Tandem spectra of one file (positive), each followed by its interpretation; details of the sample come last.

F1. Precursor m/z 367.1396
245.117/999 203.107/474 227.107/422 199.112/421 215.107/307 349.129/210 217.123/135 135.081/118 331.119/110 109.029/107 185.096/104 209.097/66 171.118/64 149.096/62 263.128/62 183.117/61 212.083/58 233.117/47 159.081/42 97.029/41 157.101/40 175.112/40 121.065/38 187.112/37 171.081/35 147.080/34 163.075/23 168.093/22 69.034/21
Ion C18H23O8+, likely [M+H]+ of C18H22O8; structure open. Likely class: Prenol lipids. Estimated probability 0.99. Elutes at 12.2 min.

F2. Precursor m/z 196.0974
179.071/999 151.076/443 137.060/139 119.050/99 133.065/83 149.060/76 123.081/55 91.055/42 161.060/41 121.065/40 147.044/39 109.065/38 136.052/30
Composition C10H14NO3+; not identified further. Estimated probability 1.00. Elutes at 12.3 min.

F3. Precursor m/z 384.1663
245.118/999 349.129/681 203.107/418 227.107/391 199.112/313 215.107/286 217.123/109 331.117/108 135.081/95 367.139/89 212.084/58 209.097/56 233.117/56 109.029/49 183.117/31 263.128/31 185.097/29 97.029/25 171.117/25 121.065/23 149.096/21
Ion C18H26NO8+, likely [M+NH4]+ of C18H22O8; structure open. Estimated probability 0.99. Elutes at 12.2 min.

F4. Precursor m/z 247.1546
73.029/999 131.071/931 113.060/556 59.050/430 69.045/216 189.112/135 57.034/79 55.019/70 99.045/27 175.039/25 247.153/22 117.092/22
Composition C12H23O5+; not identified further. Estimated probability 0.99. Elutes at 12.2 min.

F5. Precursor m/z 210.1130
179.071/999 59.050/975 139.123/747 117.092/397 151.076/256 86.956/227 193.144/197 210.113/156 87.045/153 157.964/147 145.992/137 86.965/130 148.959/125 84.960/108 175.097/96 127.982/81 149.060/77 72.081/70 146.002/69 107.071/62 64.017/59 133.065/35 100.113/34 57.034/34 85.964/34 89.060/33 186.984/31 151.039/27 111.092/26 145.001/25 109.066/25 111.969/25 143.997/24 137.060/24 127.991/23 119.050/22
Composition C11H16NO3+; not identified further. Estimated probability 0.97. Elutes at 12.3 min.

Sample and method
Sample origin: Piper betle
Acquired on: Q Exactive
Sample metadata: material: leaf
Title: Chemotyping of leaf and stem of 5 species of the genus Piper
